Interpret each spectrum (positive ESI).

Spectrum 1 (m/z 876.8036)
(876.8000 100) <C55H106NO6+ (precursor)>
(859.7732 1)
(858.7146 2)
(828.6774 1)
(816.6430 1)
(605.5505 2) <C39H73O4+>
(603.5323 21) <C39H71O4+>
(579.5353 5) <C37H71O4+>
(577.5202 36) <C37H69O4+>
(576.3824 1)
(575.5002 5) <C37H67O4+>
Call: [M+NH4]+ of TG 52:2, C55H102O6 (rule-based lipid annotation). Only the total of carbons and double bonds is known. RT 10.7 min.

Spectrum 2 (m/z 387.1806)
(387.1802 100) <C22H27O6+ (precursor)>
(369.1646 2)
(281.1028 4)
(267.1217 4) <C14H19O5+ loss of C8H8O>
(129.0543 2)
(121.0646 10) <C8H9O+>
(119.0493 3)
(105.0704 99) <C8H9+>
Call: Likely formula C22H26O6 ([M+H]+, ion C22H27O6+). RT 0.5 min.
Chance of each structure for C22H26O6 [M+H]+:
0.51 Cc1ccc(C2OC3COC(c4ccc(C)cc4)OC3C(C(O)CO)O2)cc1
0.05 Cc1ccc(C2OCC(C3OC(c4ccc(C)cc4)OC3C(O)CO)O2)cc1
0.04 Cc1ccc(C2OCC(C(O)C(O)C3COC(c4ccc(C)cc4)O3)O2)cc1
0.40 none of these

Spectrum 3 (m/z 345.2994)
(345.2984 35) <C20H41O4+ (precursor)>
(329.0020 4)
(328.0820 12)
(327.2894 100) <C20H39O3+ loss of H2O>
(271.2631 6) <C17H35O2+ loss of C3H6O2>
(262.9813 3)
(253.2523 26) <C17H33O+ loss of C3H8O3>
(109.1019 3)
(97.1021 2)
(95.0860 4)
(85.1017 3)
(81.0710 3)
(71.0872 4)
(57.0727 5)
Call: Ion formula C20H41O4+; adduct and structure open. Likely class: Glycerolipids. RT 3.2 min.

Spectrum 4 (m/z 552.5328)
(552.5338 30) <C35H70NO3+ (precursor)>
(534.5221 100) <C35H68NO2+ loss of H2O>
(516.5120 29) <C35H66NO+ loss of 2 H2O>
(504.5119 9) <C34H66NO+ loss of CH4O2>
(282.2798 26) <C18H36NO+>
(270.2786 4) <C17H36NO+>
(264.2680 89) <C18H34N+>
(252.2689 17) <C17H34N+>
Call: Head-group and chain ions give ceramide: Cer 18:1;O2/17:0, C35H69NO3, [M+H]+. RT 7.2 min.

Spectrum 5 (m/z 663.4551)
(663.4474 100) <C42H64O4P+ (precursor)>
(607.3871 28) <C38H56O4P+ loss of C4H8>
(551.3258 20) <C34H48O4P+ loss of C8H16>
(495.2624 20) <C30H40O4P+ loss of C12H24>
(439.2021 5) <C26H32O4P+>
(383.1406 1) <C22H24O4P+>
Call: Level 2: Tris(2,4-di-tert-butylphenyl)phosphate | C42H63O4P | [M+H]+ | CC(C)(C)c1cc(C(C)(C)C)ccc1OP(=O)(Oc1ccc(C(C)(C)C)cc1C(C)(C)C)Oc1ccc(C(C)(C)C)cc1C(C)(C)C. RT 8.0 min.

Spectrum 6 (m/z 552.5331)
(552.5323 35) <C35H70NO3+ (precursor)>
(535.5639 2)
(534.5208 100) <C35H68NO2+ loss of H2O>
(516.5073 11)
(516.4910 3)
(496.2700 11)
(496.2543 2)
(440.2239 8)
(439.2089 4)
(384.1444 2)
(282.2795 8) <C18H36NO+>
(264.2684 73) <C18H34N+>
(252.2667 4)
Call: Fragments are those of a ceramide. Mass fits Cer 18:1;O2/17:0, C35H69NO3, as [M+H]+. RT 7.6 min.

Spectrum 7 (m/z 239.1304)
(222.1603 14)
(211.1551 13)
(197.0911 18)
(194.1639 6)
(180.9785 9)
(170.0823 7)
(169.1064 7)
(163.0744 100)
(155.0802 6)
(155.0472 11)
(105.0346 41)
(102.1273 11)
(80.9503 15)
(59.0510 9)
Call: Unassigned. RT 9.9 min.

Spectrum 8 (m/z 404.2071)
(404.2053 41) <C22H30NO6+ (precursor)>
(387.1789 100) <C22H27O6+ loss of NH3>
(369.1698 12) <C22H25O5+ loss of H2O + NH3>
(281.1014 12) <C14H17O6+ loss of C8H13N>
(267.1223 46) <C14H19O5+ loss of C8H11NO>
(263.0907 4)
(147.0650 19) <C6H11O4+>
(129.0548 15) <C6H9O3+>
(121.0651 77) <C8H9O+>
(119.0493 6) <C8H7O+>
(111.0445 6) <C6H7O2+>
(105.0704 84) <C8H9+>
(93.0709 9) <C7H9+>
(69.0356 9)
Call: Likely formula C22H26O6 ([M+NH4]+, ion C22H30NO6+). RT 0.5 min.
Chance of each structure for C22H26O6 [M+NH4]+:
0.47 Cc1ccc(C2OC3COC(c4ccc(C)cc4)OC3C(C(O)CO)O2)cc1
0.06 Cc1cccc(C2OC3COC(c4cccc(C)c4)OC3C(C(O)CO)O2)c1
0.05 Cc1ccccc1C1OC2COC(c3ccccc3C)OC2C(C(O)CO)O1
0.04 Cc1ccc(C2OCC(C3OC(c4ccc(C)cc4)OC3C(O)CO)O2)cc1
0.38 none of these

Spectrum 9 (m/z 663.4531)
(663.4513 100) <C42H64O4P+ (precursor)>
(661.3389 1)
(607.3896 57) <C38H56O4P+ loss of C4H8>
(551.3266 43) <C34H48O4P+ loss of C8H16>
(495.2641 35) <C30H40O4P+ loss of C12H24>
(439.2017 11) <C26H32O4P+>
(383.1401 4) <C22H24O4P+>
(327.0766 1)
Call: [M+H]+ of Tris(2,4-di-tert-butylphenyl)phosphate (C42H63O4P); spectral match. CC(C)(C)c1ccc(OP(=O)(Oc2ccc(C(C)(C)C)cc2C(C)(C)C)Oc2ccc(C(C)(C)C)cc2C(C)(C)C)c(C(C)(C)C)c1. RT 7.6 min.

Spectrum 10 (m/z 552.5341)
(552.5349 29) <C35H70NO3+ (precursor)>
(534.5241 100) <C35H68NO2+ loss of H2O>
(516.5131 10) <C35H66NO+ loss of 2 H2O>
(504.5136 3)
(282.2785 10) <C18H36NO+>
(264.2689 63) <C18H34N+>
(252.2688 6) <C17H34N+>
Call: Level 3: Cer 18:1;O2/17:0 | C35H69NO3 | [M+H]+. Double-bond positions are not determined. RT 7.3 min.

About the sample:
Source: Mus musculus
Study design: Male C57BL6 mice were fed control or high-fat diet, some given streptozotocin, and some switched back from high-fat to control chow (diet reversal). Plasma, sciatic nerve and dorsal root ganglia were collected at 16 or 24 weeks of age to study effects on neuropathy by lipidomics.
Strain: C57BL/6
Material: lipid standards
Run type: standard
Title: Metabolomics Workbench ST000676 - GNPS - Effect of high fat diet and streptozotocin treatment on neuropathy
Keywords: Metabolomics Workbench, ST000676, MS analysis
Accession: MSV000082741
